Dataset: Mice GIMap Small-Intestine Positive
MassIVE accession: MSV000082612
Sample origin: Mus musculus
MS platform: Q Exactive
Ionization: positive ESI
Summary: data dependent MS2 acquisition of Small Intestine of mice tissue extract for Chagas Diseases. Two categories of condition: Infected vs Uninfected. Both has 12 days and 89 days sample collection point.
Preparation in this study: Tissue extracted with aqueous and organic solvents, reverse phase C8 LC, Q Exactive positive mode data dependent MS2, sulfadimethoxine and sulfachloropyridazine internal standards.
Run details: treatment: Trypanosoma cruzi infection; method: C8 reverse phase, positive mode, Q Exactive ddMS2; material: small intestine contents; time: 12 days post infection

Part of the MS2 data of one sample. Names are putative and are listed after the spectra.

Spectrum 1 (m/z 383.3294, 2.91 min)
strong (>30%): 97.065 [C6H9O+] 109.065 [C7H9O+] 383.331 [precursor]
medium (5-30%): 55.054 [C4H7+] 67.054 [C5H7+] 69.070 [C5H9+] 79.054 [C6H7+] 81.070 [C6H9+] 83.049 [C5H7O+] 83.085 [C6H11+] 85.028 91.054 [C7H7+] 93.070 [C7H9+] 95.085 [C7H11+] 105.070 [C8H9+] 107.085 [C8H11+] 109.101 [C8H13+] 119.085 [C9H11+] 121.101 [C9H13+] 123.080 [C8H11O+] 123.116 [C9H15+] 133.101 [C10H13+] 135.116 [C10H15+] 145.101 [C11H13+] 147.116 [C11H15+] 159.116 [C12H15+] 365.320 [C27H41+]
weak (<5%): 131.085 [C10H11+]
Spectrum 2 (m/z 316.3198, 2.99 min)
strong (>30%): 316.320 [precursor]
medium (5-30%): 57.070 [C4H9+] 70.065 [C4H8N+] 71.085 [C5H11+] 88.075 [C4H10NO+] 106.086 [C4H12NO2+]
weak (<5%): 53.002 55.054 [C4H7+] 62.060 [C2H8NO+] 67.054 69.070 [C5H9+] 79.054 81.070 82.073 83.085 [C6H11+] 85.101 [C6H13+] 86.096 [C5H12N+] 91.054 93.070 95.085 96.088 102.091 [C5H12NO+] 107.085 109.101 256.117 262.224 280.235 298.310 [C19H40NO+]
Spectrum 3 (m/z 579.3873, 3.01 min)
strong (>30%): 69.070 [C5H9+] 81.070 [C6H9+] 93.070 [C7H9+] 95.085 [C7H11+] 105.070 [C8H9+] 107.085 [C8H11+] 109.101 [C8H13+] 133.101 [C10H13+] 141.018 [C6H5O4+] 367.335 [C27H43+] 385.344 [C27H45O+]
medium (5-30%): 67.054 [C5H7+] 79.054 [C6H7+] 91.054 [C7H7+] 95.013 [C5H3O2+] 119.085 [C9H11+] 121.101 [C9H13+] 123.117 [C9H15+] 131.085 [C10H11+] 135.116 [C10H15+] 145.101 [C11H13+] 147.116 [C11H15+] 159.117 [C12H15+] 161.132 [C12H17+] 187.148 [C14H19+] 241.194 [C18H25+] 255.210 [C19H27+] 403.283 [C25H39O4+]
Spectrum 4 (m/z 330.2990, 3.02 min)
strong (>30%): 57.070 [C4H9+] 88.075 [C4H10NO+] 106.086 [C4H12NO2+] 269.247 [C17H33O2+] 330.300 [precursor]
medium (5-30%): 67.054 [C5H7+] 70.065 [C4H8N+] 71.085 [C5H11+] 81.070 [C6H9+] 85.101 [C6H13+] 93.070 95.085 [C7H11+] 107.085 [C8H11+] 205.158
weak (<5%): 55.054 [C4H7+] 69.070 [C5H9+] 72.081 73.028 [C3H5O2+] 79.054 83.085 [C6H11+] 91.054 109.101 [C8H13+] 121.101 126.022 149.132 [C11H17+] 187.148 280.235 312.288 [C19H38NO2+]
Spectrum 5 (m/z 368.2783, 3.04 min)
strong (>30%): 60.044 [C2H6NO+] 106.050 [C3H8NO3+]
medium (5-30%): 67.054 [C5H7+] 69.070 [C5H9+] 79.054 [C6H7+] 81.070 [C6H9+] 88.039 [C3H6NO2+] 93.070 [C7H9+] 95.085 [C7H11+] 109.101 [C8H13+] 368.278 [precursor]
weak (<5%): 55.054 [C4H7+] 83.085 91.054 105.070 [C8H9+] 107.085 [C8H11+] 119.085 121.101 123.117 126.022 133.101 [C10H13+] 135.116 147.116 225.163 243.174 245.225 263.237 350.267
Spectrum 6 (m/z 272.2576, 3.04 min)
strong (>30%): 244.263 [C15H34NO+] 272.258 [precursor]
medium (5-30%): 57.070 [C4H9+] 62.060 [C2H8NO+] 71.085 [C5H11+] 72.044 [C3H6NO+] 85.101 [C6H13+] 90.055 [C3H8NO2+] 254.247 [C16H32NO+]
weak (<5%): 53.002 55.054 58.065 67.054 69.069 70.065 81.069 86.059 95.085 226.253 [C15H32N+]
Spectrum 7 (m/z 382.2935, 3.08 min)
strong (>30%): 74.060 [C3H8NO+] 102.055 [C4H8NO2+] 120.065 [C4H10NO3+]
medium (5-30%): 56.050 [C3H6N+] 67.054 [C5H7+] 81.070 [C6H9+] 95.085 [C7H11+] 126.022 133.101 [C10H13+] 178.049 206.044 257.189
weak (<5%): 55.054 [C4H7+] 69.070 [C5H9+] 79.054 [C6H7+] 84.044 91.054 93.070 [C7H9+] 105.070 [C8H9+] 107.085 109.101 [C8H13+] 119.085 [C9H11+] 121.101 147.116 239.179 245.226 364.280 382.296 [precursor]
Spectrum 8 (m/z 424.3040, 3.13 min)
strong (>30%): 84.044 [C4H6NO+] 116.070 [C5H10NO2+] 130.050 [C5H8NO3+] 162.076 [C6H12NO4+]
medium (5-30%): 55.054 [C4H7+] 56.050 [C3H6N+] 67.054 [C5H7+] 69.070 [C5H9+] 79.054 [C6H7+] 81.070 [C6H9+] 85.028 [C4H5O2+] 91.054 [C7H7+] 93.070 [C7H9+] 95.085 [C7H11+] 98.060 [C5H8NO+] 105.070 [C8H9+] 107.085 [C8H11+] 109.101 [C8H13+] 121.101 [C9H13+] 126.022 144.065 [C6H10NO3+] 145.049 [C6H9O4+] 263.236 [C18H31O+]
weak (<5%): 119.085 [C9H11+] 120.081 [C8H10N+] 133.101 [C10H13+] 245.226 424.298
Spectrum 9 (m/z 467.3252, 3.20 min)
strong (>30%): 146.060 [C9H8NO+] 159.091 [C10H11N2+] 188.070 [C11H10NO2+] 205.097 [C11H13N2O2+]
medium (5-30%): 67.054 [C5H7+] 81.070 [C6H9+] 95.085 [C7H11+] 112.999 118.065 [C8H8N+] 130.065 [C9H8N+] 132.080 [C9H10N+] 133.101 [C10H13+] 144.080 [C10H10N+] 170.060 [C11H8NO+] 421.320 [C28H41N2O+]
weak (<5%): 55.054 57.070 [C4H9+] 69.070 75.044 79.054 91.054 [C7H7+] 93.070 98.984 105.070 107.085 109.101 142.065 187.086
Spectrum 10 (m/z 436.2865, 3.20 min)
strong (>30%): 56.050 [C3H6N+] 67.054 [C5H7+] 81.070 [C6H9+] 91.054 [C7H7+] 104.053 [C4H10NS+] 105.070 [C8H9+] 133.031 [C5H9O2S+] 150.058 [C5H12NO2S+]
medium (5-30%): 61.011 [C2H5S+] 69.070 [C5H9+] 79.054 [C6H7+] 93.070 [C7H9+] 95.085 [C7H11+] 107.085 [C8H11+] 109.101 [C8H13+] 112.999 119.085 [C9H11+] 121.101 [C9H13+] 130.050 [C5H8NO3+] 131.085 [C10H11+] 133.101 [C10H13+] 145.101 [C11H13+] 147.116 [C11H15+] 189.164 [C14H21+] 203.179 [C15H23+] 269.226 [C20H29+] 287.236 [C20H31O+] 436.287 [precursor]
Spectrum 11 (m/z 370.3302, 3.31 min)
strong (>30%): 86.096 [C5H12N+] 132.102 [C6H14NO2+]
medium (5-30%): 57.070 [C4H9+] 60.045 [C2H6NO+] 81.070 [C6H9+] 95.085 [C7H11+] 106.050 [C3H8NO3+]
weak (<5%): 55.054 67.054 [C5H7+] 69.070 [C5H9+] 71.085 [C5H11+] 79.054 83.085 85.101 88.039 91.054 93.070 97.101 105.070 107.085 109.101 119.085 121.101 126.022 135.116 245.117 245.153 324.325
Spectrum 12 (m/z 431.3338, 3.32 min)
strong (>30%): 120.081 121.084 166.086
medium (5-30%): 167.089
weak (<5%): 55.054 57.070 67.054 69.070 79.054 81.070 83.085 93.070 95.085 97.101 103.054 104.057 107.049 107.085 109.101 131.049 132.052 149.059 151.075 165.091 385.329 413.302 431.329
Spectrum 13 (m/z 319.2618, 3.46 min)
strong (>30%): 67.054 [C5H7+] 69.070 [C5H9+] 79.054 [C6H7+] 81.070 [C6H9+] 91.054 [C7H7+] 93.070 [C7H9+] 95.085 [C7H11+] 105.070 [C8H9+] 107.085 [C8H11+] 119.085 [C9H11+] 121.101 [C9H13+] 133.101 [C10H13+] 135.117 [C10H15+] 147.116 [C11H15+] 209.132 269.226 [C20H29+] 287.236 [C20H31O+]
medium (5-30%): 55.055 [C4H7+] 57.070 [C4H9+] 109.101 [C8H13+] 117.070 [C9H9+] 131.085 [C10H11+] 161.132 [C12H17+] 171.116 [C13H15+] 177.163 [C13H21+] 185.132 235.169 [C15H23O2+] 245.225
Spectrum 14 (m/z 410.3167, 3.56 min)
strong (>30%): 81.070 [C6H9+] 151.075 [C9H11O2+] 189.091 [C12H13O2+] 191.106 [C12H15O2+] 410.316 [precursor]
medium (5-30%): 67.054 [C5H7+] 69.070 [C5H9+] 79.054 [C6H7+] 93.070 [C7H9+] 95.085 [C7H11+] 105.070 [C8H9+] 107.085 [C8H11+] 109.101 [C8H13+] 119.085 [C9H11+] 121.101 [C9H13+] 122.072 123.080 [C8H11O+] 123.117 [C9H15+] 135.080 [C9H11O+] 135.116 [C10H15+] 149.132 [C11H17+] 150.067 [C9H10O2+•] 152.083 163.075 [C10H11O2+] 177.091 [C11H13O2+] 203.106 [C13H15O2+] 206.130
weak (<5%): 107.049 [C7H7O+]
Spectrum 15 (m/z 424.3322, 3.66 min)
strong (>30%): 165.091 [C10H13O2+] 424.332 [precursor]
medium (5-30%): 69.070 [C5H9+] 81.070 [C6H9+] 85.028 [C4H5O2+] 93.070 [C7H9+] 95.085 [C7H11+] 107.085 [C8H11+] 109.101 [C8H13+] 121.064 [C8H9O+] 121.101 [C9H13+] 136.088 137.096 [C9H13O+] 164.083 [C10H12O2+•] 166.095 203.106 [C13H15O2+] 205.122 [C13H17O2+]
weak (<5%): 67.054 [C5H7+] 79.054 105.070 119.085 [C9H11+] 123.116 135.116 149.096 149.132 177.090 189.091 220.144
Spectrum 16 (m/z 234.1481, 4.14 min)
strong (>30%): 105.070 [C8H9+] 120.081 [C8H10N+] 188.143 [C13H18N+] 234.149 [precursor]
medium (5-30%): 69.070 [C5H9+] 70.065 [C4H8N+] 73.028 [C3H5O2+] 79.054 [C6H7+] 84.081 [C5H10N+] 86.096 [C5H12N+] 91.054 [C7H7+] 93.070 [C7H9+] 95.060 97.076 103.054 [C8H7+] 104.070 [C4H10NO2+] 107.049 [C7H7O+] 110.071 132.081 [C9H10N+] 134.071 136.087 175.097 187.883 188.092 188.107 [C12H14NO+]
weak (<5%): 70.961 148.087 150.102
Spectrum 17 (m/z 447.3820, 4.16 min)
strong (>30%): 55.054 [C4H7+] 57.070 [C4H9+] 69.070 [C5H9+] 71.085 [C5H11+] 83.085 [C6H11+] 85.101 [C6H13+] 97.101 [C7H13+] 111.117 [C8H15+] 165.091 [C10H13O2+] 447.383 [precursor]
medium (5-30%): 53.002 [C3HO+] 81.070 [C6H9+] 89.973 93.070 [C7H9+] 119.898 137.096 [C9H13O+] 139.075 [C8H11O2+] 149.096 [C10H13O+] 151.075 [C9H11O2+] 177.090 181.086 [C10H13O3+] 184.073 205.123 [C13H17O2+] 429.372 [C29H49O2+]
Spectrum 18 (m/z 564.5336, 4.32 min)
strong (>30%): 264.268 [C18H34N+]
medium (5-30%): 82.065 [C5H8N+] 95.085 [C7H11+] 262.253 [C18H32N+] 282.278 [C18H36NO+] 546.524 [C36H68NO2+]
weak (<5%): 53.052 57.070 59.049 67.054 [C5H7+] 69.070 [C5H9+] 81.070 [C6H9+] 86.114 93.070 252.268 296.291 299.729 351.372 401.442 456.509
Spectrum 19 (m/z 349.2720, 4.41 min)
strong (>30%): 123.080 [C8H11O+] 179.143 [C12H19O+] 349.273 [precursor]
medium (5-30%): 69.070 [C5H9+] 81.070 [C6H9+] 95.085 [C7H11+] 109.065 [C7H9O+] 293.211 [C18H29O3+]
weak (<5%): 55.054 57.070 [C4H9+] 67.054 [C5H7+] 71.085 85.065 91.054 [C7H7+] 93.070 [C7H9+] 105.069 107.085 [C8H11+] 109.101 [C8H13+] 119.085 121.101 133.101 135.080 [C9H11O+] 137.096 145.100 159.117 295.206 331.226 331.263
Spectrum 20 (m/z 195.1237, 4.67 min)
strong (>30%): 56.050 [C3H6N+] 70.065 [C4H8N+] 98.060 [C5H8NO+] 111.092 [C6H11N2+] 125.071 [C6H9N2O+] 136.087 [C7H10N3+] 149.081 [C7H9N4+] 177.054
medium (5-30%): 58.065 [C3H8N+] 68.049 [C4H6N+] 81.045 [C4H5N2+] 82.065 [C5H8N+] 83.060 [C4H7N2+] 84.044 [C4H6NO+] 89.059 93.070 [C7H9+] 95.060 [C5H7N2+] 97.076 [C5H9N2+] 110.071 [C5H8N3+] 122.071 [C6H8N3+] 123.066 [C5H7N4+] 124.087 [C6H10N3+] 135.044 136.048 137.107 [C8H13N2+] 145.028 152.118 [C8H14N3+] 195.123 [precursor]
Spectrum 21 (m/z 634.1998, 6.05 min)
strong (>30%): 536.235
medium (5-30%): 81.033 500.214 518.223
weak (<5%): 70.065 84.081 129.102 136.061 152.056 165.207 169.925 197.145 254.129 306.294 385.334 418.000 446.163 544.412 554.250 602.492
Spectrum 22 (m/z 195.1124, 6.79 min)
strong (>30%): 70.065 [C4H8N+] 98.060 [C5H8NO+] 195.112 [precursor]
medium (5-30%): 56.965 79.054 [C6H7+] 81.070 [C6H9+] 84.044 [C4H6NO+] 89.059 93.070 [C7H9+] 98.975 109.958 117.033 [C8H5O+] 121.084 125.071 [C6H9N2O+] 131.001 141.986 145.028 149.012 153.986 166.984 177.007 177.054
weak (<5%): 81.033 [C5H5O+] 107.085 [C8H11+] 135.117 136.048 150.989 176.932

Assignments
1 (383.3294): The ion is C27H43O+. Class: Steroids and steroid derivatives.
2 (316.3198): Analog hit: 2,2'-(Tetradecylimino)diethanol | CCCCCCCCCCCCCCN(CCO)CCO | [M+H]+ | delta +14.0157 | +CH2. So [M+H]+ of C19H41NO2. Likely change: one more CH2 (methylated form or homolog). The scaffold is a hypothesis.
3 (579.3873): The ion is C33H55O8+. (p = 0.99)
4 (330.2990): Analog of Lauryl diethanolamide (CCCCCCCCCCCC(=O)N(CCO)CCO); mass difference +42.0470, +C3H6. So [M+H]+ of C19H39NO3. Suggests C3H6 more (longer chain). The scaffold is a hypothesis.
5 (368.2783): The ion is C21H38NO4+. Class: Carboxylic acids and derivatives. (p = 1.00)
6 (272.2576): Likely formula C16H33NO2 ([M+H]+, ion C16H34NO2+).
7 (382.2935): The ion is C22H40NO4+. (p = 1.00)
8 (424.3040): Likely formula C24H41NO5 ([M+H]+, ion C24H42NO5+).
9 (467.3252): Likely formula C29H42N2O3 ([M+H]+, ion C29H43N2O3+). Class: Carboxylic acids and derivatives. (p = 0.97)
10 (436.2865): Likely formula C25H41NO3S ([M+H]+, ion C25H42NO3S+). Class: Carboxylic acids and derivatives.
11 (370.3302): Likely formula C22H43NO3 ([M+H]+, ion C22H44NO3+). Class: Carboxylic acids and derivatives.
Candidates for C22H43NO3 [M+H]+, with the chance of each: Leu-C16:0, CCCCCCCCCCCCCCCC(=O)NC(CC(C)C)C(=O)O, p=0.30; N-Palmitoyl isoleucine, CCCCCCCCCCCCCCCC(=O)NC(C(=O)O)C(C)CC, p=0.09; other, p=0.61
12 (431.3338): Unassigned.
13 (319.2618): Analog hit: FA 20:3;O | [M+H-H2O]+ | delta +14.0157 | +CH2. Ion formula C21H35O2+. Suggests one more CH2 (methylated form or homolog). The scaffold is a hypothesis.
14 (410.3167): The ion is best explained as C28H42O2+.
15 (424.3322): The ion is best explained as C29H44O2+.
16 (234.1481): The ion is C14H20NO2+.
17 (447.3820): Likely formula C29H50O3 ([M+H]+, ion C29H51O3+). (p = 0.71).
Candidates for C29H50O3 [M+H]+, with the chance of each: Tocopherylquinone, CC1=C(C)C(=O)C(CCC(C)(O)CCCC(C)CCCC(C)CCCC(C)C)=C(C)C1=O, p=0.30; Cc1c(O)c(C)c2c(c1CO)OC(C)(CCCC(C)CCCC(C)CCCC(C)C)CC2, p=0.16; CC1=C(C)C2(O)OC(C)(CCCC(C)CCCC(C)CCCC(C)C)CCC2=C(C)C1=O, p=0.10; CC1=C(C)C2=C(CCC(C)(CCCC(C)CCCC(C)CCCC(C)C)O2)C(C)(O)C1=O, p=0.07; Cc1c(C)c2c(c(C)c1OO)CCC(C)(CCCC(C)CCCC(C)CCCC(C)C)O2, p=0.06; other, p=0.31
18 (564.5336): ceramide; Cer 18:1;O2/18:1; C36H69NO3; [M+H]+.
19 (349.2720): The ion is C22H37O3+. Class: Fatty Acyls. (p = 1.00)
20 (195.1237): The ion is C9H15N4O+. This ion alone may not settle the call.
21 (634.1998): Not annotated.
22 (195.1124): The ion is C10H15N2O2+. Class: Carboxylic acids and derivatives.
Candidates for C10H14N2O2 [M+H]+, with the chance of each: O=C1C2CCCN2C(=O)C2CCCN12, p=0.36; C=CCC1NC(=O)C2CCCN2C1=O, p=0.08; 3,6-bis(prop-2-enyl)piperazine-2,5-dione, C=CCC1NC(=O)C(CC=C)NC1=O, p=0.04; other, p=0.52
